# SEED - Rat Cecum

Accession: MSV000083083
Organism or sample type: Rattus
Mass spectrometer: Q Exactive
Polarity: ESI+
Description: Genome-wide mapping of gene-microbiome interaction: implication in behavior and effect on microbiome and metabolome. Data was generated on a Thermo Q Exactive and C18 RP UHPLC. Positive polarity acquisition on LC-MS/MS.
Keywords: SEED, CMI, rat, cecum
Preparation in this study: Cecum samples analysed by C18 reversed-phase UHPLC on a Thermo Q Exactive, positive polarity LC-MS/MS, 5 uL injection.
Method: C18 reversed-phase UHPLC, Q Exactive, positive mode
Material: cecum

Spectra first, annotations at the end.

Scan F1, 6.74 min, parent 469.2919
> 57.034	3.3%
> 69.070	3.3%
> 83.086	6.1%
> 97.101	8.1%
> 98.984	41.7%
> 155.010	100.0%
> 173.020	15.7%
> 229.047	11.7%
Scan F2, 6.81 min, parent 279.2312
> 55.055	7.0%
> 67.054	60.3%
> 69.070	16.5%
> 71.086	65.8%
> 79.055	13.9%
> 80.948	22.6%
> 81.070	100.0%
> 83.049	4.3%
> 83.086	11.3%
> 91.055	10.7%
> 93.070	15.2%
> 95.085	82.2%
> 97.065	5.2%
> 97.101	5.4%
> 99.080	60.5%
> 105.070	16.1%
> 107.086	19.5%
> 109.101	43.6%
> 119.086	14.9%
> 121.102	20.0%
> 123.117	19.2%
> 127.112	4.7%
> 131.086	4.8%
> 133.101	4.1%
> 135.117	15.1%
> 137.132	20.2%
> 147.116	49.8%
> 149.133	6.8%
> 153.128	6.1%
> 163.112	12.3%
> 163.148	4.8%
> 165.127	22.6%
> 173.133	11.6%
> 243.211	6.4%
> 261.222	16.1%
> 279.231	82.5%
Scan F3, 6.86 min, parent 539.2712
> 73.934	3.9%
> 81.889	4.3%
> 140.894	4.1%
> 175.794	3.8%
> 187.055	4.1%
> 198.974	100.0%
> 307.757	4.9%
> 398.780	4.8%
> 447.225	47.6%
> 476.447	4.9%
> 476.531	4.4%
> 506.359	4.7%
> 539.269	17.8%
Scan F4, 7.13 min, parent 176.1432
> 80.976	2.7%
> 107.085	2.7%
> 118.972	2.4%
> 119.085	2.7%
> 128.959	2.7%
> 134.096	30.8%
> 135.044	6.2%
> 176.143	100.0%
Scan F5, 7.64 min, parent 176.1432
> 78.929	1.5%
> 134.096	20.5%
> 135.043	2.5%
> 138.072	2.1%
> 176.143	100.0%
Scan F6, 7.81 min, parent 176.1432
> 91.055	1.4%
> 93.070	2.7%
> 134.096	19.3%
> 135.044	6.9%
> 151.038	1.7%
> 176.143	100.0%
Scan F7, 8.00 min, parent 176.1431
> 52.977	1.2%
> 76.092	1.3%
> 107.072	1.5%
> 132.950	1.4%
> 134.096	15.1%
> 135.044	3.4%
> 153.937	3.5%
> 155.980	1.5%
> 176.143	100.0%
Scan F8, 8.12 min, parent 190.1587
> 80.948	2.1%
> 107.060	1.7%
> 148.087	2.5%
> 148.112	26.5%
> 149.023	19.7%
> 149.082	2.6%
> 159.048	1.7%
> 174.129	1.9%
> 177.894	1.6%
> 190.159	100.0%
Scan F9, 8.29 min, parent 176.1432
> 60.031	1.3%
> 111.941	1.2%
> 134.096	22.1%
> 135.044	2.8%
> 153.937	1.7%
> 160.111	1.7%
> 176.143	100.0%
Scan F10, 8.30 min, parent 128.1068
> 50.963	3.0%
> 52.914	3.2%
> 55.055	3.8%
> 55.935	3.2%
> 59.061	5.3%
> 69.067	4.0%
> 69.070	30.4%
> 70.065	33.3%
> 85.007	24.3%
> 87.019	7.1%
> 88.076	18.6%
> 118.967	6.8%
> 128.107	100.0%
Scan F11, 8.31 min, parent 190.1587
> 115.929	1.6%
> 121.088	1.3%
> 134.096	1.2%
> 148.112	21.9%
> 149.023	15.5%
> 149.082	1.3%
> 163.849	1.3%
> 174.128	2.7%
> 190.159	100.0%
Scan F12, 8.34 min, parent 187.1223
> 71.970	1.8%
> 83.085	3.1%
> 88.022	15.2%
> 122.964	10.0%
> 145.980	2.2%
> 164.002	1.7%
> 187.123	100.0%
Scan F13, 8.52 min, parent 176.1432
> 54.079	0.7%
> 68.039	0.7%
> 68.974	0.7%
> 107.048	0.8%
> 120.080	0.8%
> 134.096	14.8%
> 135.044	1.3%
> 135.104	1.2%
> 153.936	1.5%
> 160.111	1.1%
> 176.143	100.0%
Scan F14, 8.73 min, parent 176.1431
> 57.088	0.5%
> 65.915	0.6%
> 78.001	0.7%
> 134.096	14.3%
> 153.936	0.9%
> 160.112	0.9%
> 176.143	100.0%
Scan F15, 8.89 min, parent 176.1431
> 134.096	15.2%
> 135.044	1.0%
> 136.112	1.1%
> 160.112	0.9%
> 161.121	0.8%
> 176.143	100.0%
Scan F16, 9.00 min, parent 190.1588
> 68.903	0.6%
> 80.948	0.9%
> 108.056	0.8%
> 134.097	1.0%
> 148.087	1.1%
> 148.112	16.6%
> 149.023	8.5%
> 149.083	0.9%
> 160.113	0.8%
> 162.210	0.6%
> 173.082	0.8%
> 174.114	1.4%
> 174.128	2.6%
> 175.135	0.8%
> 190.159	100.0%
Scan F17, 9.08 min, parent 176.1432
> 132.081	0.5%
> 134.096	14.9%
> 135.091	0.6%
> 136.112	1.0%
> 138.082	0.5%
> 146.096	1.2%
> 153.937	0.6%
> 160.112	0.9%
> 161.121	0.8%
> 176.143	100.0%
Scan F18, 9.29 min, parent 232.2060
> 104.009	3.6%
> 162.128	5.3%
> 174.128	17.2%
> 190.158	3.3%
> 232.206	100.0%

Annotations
F1 (469.2919): Lipid LPG O-16:1 (C22H45O8P, [M+H]+); chains and positions are not fixed.
Assigned peaks: m/z 83.086 C6H11+ | m/z 97.101 C7H13+ | m/z 98.984 H4O4P+ | m/z 155.010 C3H8O5P+ | m/z 173.020 C3H10O6P+ | m/z 229.047 C6H14O7P+
F2 (279.2312): The ion is C18H31O2+. Possibly formed in the source.
Assigned peaks: m/z 55.055 C4H7+ | m/z 67.054 C5H7+ | m/z 69.070 C5H9+ | m/z 71.086 C5H11+ | m/z 79.055 C6H7+ | m/z 81.070 C6H9+ | m/z 83.049 C5H7O+ | m/z 83.086 C6H11+ | m/z 91.055 C7H7+ | m/z 93.070 C7H9+ | m/z 95.085 C7H11+ | m/z 97.065 C6H9O+ | m/z 97.101 C7H13+ | m/z 99.080 C6H11O+ | m/z 105.070 C8H9+ | m/z 107.086 C8H11+ | m/z 109.101 C8H13+ | m/z 119.086 C9H11+ | m/z 121.102 C9H13+ | m/z 123.117 C9H15+ | m/z 127.112 C8H15O+ | m/z 131.086 C10H11+ | m/z 133.101 C10H13+ | m/z 135.117 C10H15+ | m/z 137.132 C10H17+ | m/z 147.116 C11H15+ | m/z 149.133 C11H17+ | m/z 153.128 C10H17O+ | m/z 163.112 C11H15O+ | m/z 163.148 C12H19+ | m/z 165.127 C11H17O+ | m/z 243.211 C18H27+ | m/z 261.222 C18H29O+ | m/z 279.231 precursor
F3 (539.2712): Not annotated.
F4 (176.1432): The ion is C12H18N+.
Assigned peaks: m/z 107.085 C8H11+ | m/z 119.085 C9H11+ | m/z 134.096 C9H12N+ | m/z 176.143 precursor
F5 (176.1432): The ion is C12H18N+.
Assigned peaks: m/z 134.096 C9H12N+ | m/z 176.143 precursor
F6 (176.1432): The ion is C12H18N+.
Assigned peaks: m/z 91.055 C7H7+ | m/z 93.070 C7H9+ | m/z 134.096 C9H12N+ | m/z 176.143 precursor
F7 (176.1431): The ion is C12H18N+.
Assigned peaks: m/z 134.096 C9H12N+ | m/z 176.143 precursor
F8 (190.1587): The ion is C13H20N+.
Assigned peaks: m/z 148.112 C10H14N+ | m/z 190.159 precursor
Candidates for C13H19N [M+H]+, with the chance of each: 3,3-dimethyl-6-propan-2-yl-1,2-dihydroindole, CC(C)c1ccc2c(c1)NCC2(C)C (4%) | 2-methyl-8-propan-2-yl-1,2,3,4-tetrahydroquinoline, CC1CCc2cccc(C(C)C)c2N1 (4%) | 3,3-dimethyl-7-propan-2-yl-1,2-dihydroindole, CC(C)c1cccc2c1NCC2(C)C (4%) | other (88%)
F9 (176.1432): The ion is C12H18N+.
Assigned peaks: m/z 134.096 C9H12N+ | m/z 160.111 C11H14N+ | m/z 176.143 precursor
F10 (128.1068): The ion is C7H14NO+.
Assigned peaks: m/z 55.055 C4H7+ | m/z 69.070 C5H9+ | m/z 70.065 C4H8N+ | m/z 88.076 C4H10NO+ | m/z 128.107 precursor
F11 (190.1587): The ion is C13H20N+.
Assigned peaks: m/z 134.096 C9H12N+ | m/z 148.112 C10H14N+ | m/z 174.128 C12H16N+ | m/z 190.159 precursor
Candidates for C13H19N [M+H]+, with the chance of each: 3,3-dimethyl-6-propan-2-yl-1,2-dihydroindole, CC(C)c1ccc2c(c1)NCC2(C)C (4%) | 2-methyl-8-propan-2-yl-1,2,3,4-tetrahydroquinoline, CC1CCc2cccc(C(C)C)c2N1 (4%) | 3,3-dimethyl-7-propan-2-yl-1,2-dihydroindole, CC(C)c1cccc2c1NCC2(C)C (4%) | other (88%)
F12 (187.1223): Not annotated.
F13 (176.1432): The ion is C12H18N+.
Assigned peaks: m/z 120.080 C8H10N+ | m/z 134.096 C9H12N+ | m/z 160.111 C11H14N+ | m/z 176.143 precursor
F14 (176.1431): The ion is C12H18N+.
Assigned peaks: m/z 134.096 C9H12N+ | m/z 160.112 C11H14N+ | m/z 176.143 precursor
F15 (176.1431): The ion is C12H18N+.
Assigned peaks: m/z 134.096 C9H12N+ | m/z 136.112 C9H14N+ | m/z 160.112 C11H14N+ | m/z 176.143 precursor
F16 (190.1588): The ion is C13H20N+.
Assigned peaks: m/z 134.097 C9H12N+ | m/z 148.112 C10H14N+ | m/z 160.113 C11H14N+ | m/z 174.128 C12H16N+ | m/z 190.159 precursor
Candidates for C13H19N [M+H]+, with the chance of each: 3,3-dimethyl-6-propan-2-yl-1,2-dihydroindole, CC(C)c1ccc2c(c1)NCC2(C)C (4%) | 2-methyl-8-propan-2-yl-1,2,3,4-tetrahydroquinoline, CC1CCc2cccc(C(C)C)c2N1 (4%) | 3,3-dimethyl-7-propan-2-yl-1,2-dihydroindole, CC(C)c1cccc2c1NCC2(C)C (4%) | other (88%)
F17 (176.1432): The ion is C12H18N+.
Assigned peaks: m/z 134.096 C9H12N+ | m/z 136.112 C9H14N+ | m/z 146.096 C10H12N+ | m/z 160.112 C11H14N+ | m/z 176.143 precursor
F18 (232.2060): The ion is C16H26N+.
Assigned peaks: m/z 162.128 C11H16N+ | m/z 174.128 C12H16N+ | m/z 232.206 precursor
